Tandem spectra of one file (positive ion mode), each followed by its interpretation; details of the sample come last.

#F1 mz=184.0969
55.0545 [2] (C4H7+)
67.0543 [7] (C5H7+)
72.0808 [3] (C4H10N+)
79.0542 [4] (C6H7+)
81.0699 [22] (C6H9+)
83.0491 [3] (C5H7O+)
93.0699 [8] (C7H9+ loss of C2H5NO3)
95.0855 [3] (C7H11+ loss of C2H3NO3)
97.0648 [5] (C6H9O+ loss of C3H5NO2)
111.0440 [5] (C6H7O2+ loss of C3H7NO)
121.0648 [4] (C8H9O+ loss of CH5NO2)
121.1012 [21]
123.0441 [6] (C7H7O2+ loss of C2H7NO)
123.0804 [3] (C8H11O+ loss of CH3NO2)
123.1168 [8]
125.0597 [29] (C7H9O2+ loss of C2H5NO)
139.0753 [36] (C8H11O2+ loss of CH3NO)
141.0545 [9] (C7H9O3+ loss of C2H5N)
141.9833 [3]
142.0494 [4] (C6H8NO3+ loss of C3H6)
142.0864 [4] (C7H12NO2+ loss of C2H2O)
149.0960 [5]
157.0859 [5] (C8H13O3+ loss of HCN)
165.0910 [5]
166.0856 [9] (C9H12NO2+ loss of H2O)
167.0702 [23] (C9H11O3+ loss of NH3)
167.1066 [14]
184.0965 [100] (precursor)
ID: Composition C9H14NO3+; not identified further. RT = 8.7 min.
Structure candidates for C9H13NO3 [M+H]+, most likely first: 0.18 3-Aipta, CC(=O)C1=C(O)C(C(C)C)NC1=O; 0.82 not listed

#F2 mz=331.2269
69.0700 [11] (C5H9+)
81.0699 [18] (C6H9+)
95.0491 [18] (C6H7O+)
95.0855 [17] (C7H11+)
107.0856 [15] (C8H11+)
109.1012 [41] (C8H13+)
121.1011 [15] (C9H13+)
123.0441 [14] (C7H7O2+)
133.1012 [16] (C10H13+)
135.1168 [22] (C10H15+)
141.0546 [17] (C7H9O3+)
147.1168 [13] (C11H15+)
152.0340 [14]
161.1321 [9] (C12H17+)
163.1480 [37] (C12H19+)
170.0445 [12]
182.0454 [10]
188.0554 [32]
189.1633 [9] (C14H21+)
191.1794 [20] (C14H23+)
211.1476 [14] (C16H19+)
223.1498 [10]
257.1531 [9] (C17H21O2+ loss of C4H10O)
295.2057 [33] (C21H27O+ loss of 2 H2O)
304.1909 [24]
313.2156 [34] (C21H29O2+ loss of H2O)
314.1750 [13]
331.2280 [100] (precursor)
ID: Composition C21H31O3+; not identified further. RT = 8.7 min

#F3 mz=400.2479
79.0543 [9] (C6H7+)
81.0699 [13] (C6H9+)
84.0444 [14] (C4H6NO+)
93.0699 [8] (C7H9+)
95.0855 [10] (C7H11+)
105.0699 [24] (C8H9+)
107.0855 [20] (C8H11+)
109.1012 [8] (C8H13+)
119.0856 [10] (C9H11+)
121.1012 [8] (C9H13+)
131.0856 [8] (C10H11+)
133.1012 [8] (C10H13+)
145.1012 [32] (C11H13+)
152.0342 [9] (C7H6NO3+)
152.0707 [8] (C8H10NO2+)
159.1169 [14] (C12H15+)
163.1481 [7] (C12H19+)
178.0862 [17] (C10H12NO2+)
182.0812 [8] (C9H12NO3+)
188.0554 [13]
196.0969 [36] (C10H14NO3+)
200.0917 [12]
201.1638 [100] (C15H21+)
202.1673 [10]
229.1950 [7]
332.1850 [7] (C19H26NO4+ loss of C5H8)
382.2348 [19]
400.2453 [37] (precursor)
ID: [M+H]+ of C24H33NO4. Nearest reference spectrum Altersetin, CC=CC=CC1C=CC2CC(C)CCC2C1(C)C(O)=C1C(=O)C(C(C)O)N=C1O; the fit is partial, so an isomer is as likely. The spectrum does not separate it from CC=CC=CC1C=CC2CC(C)CCC2C1(C)C(=O)c1c(O)[nH]c(C(C)O)c1O. Class: Organoheterocyclic compounds / Pyrrolines. RT = 8.7 min

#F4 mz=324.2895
57.0702 [3]
62.0603 [100] (C2H8NO+)
67.0543 [6] (C5H7+)
69.0700 [4] (C5H9+)
81.0699 [9] (C6H9+)
83.0855 [3]
88.0757 [2]
93.0700 [2]
95.0855 [9] (C7H11+)
97.1012 [3]
109.1012 [5] (C8H13+)
121.1010 [3]
123.1166 [3]
245.2264 [2]
276.9957 [2]
284.2947 [59]
306.2795 [4]
307.2620 [4]
324.2891 [17] (precursor)
ID: [M+H]+ of NAE 18:2, C20H37NO2 (rule-based lipid annotation). RT = 8.7 min

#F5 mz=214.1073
57.0702 [10] (C4H9+)
69.0699 [2]
81.0700 [3]
85.0648 [7] (C5H9O+)
86.0964 [7] (C5H12N+)
88.0757 [3]
95.0855 [4]
129.0912 [2]
140.0342 [3]
154.0862 [3]
155.0703 [5] (C8H11O3+ loss of C2H5NO)
172.0968 [100] (C8H14NO3+ loss of C2H2O)
173.0998 [3]
196.0967 [6] (C10H14NO3+ loss of H2O)
214.1074 [48] (precursor)
ID: Composition C10H16NO4+; not identified further. RT = 8.7 min

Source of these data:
MS platform: Q Exactive
Method: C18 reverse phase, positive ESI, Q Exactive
Run type: medium control
Extract: ethyl acetate
Material: fungal culture extract
Time: 3 weeks
Title: Chemical and Genetic Fungal Diversity
Tags: LCMS, ALTERNARIA
MassIVE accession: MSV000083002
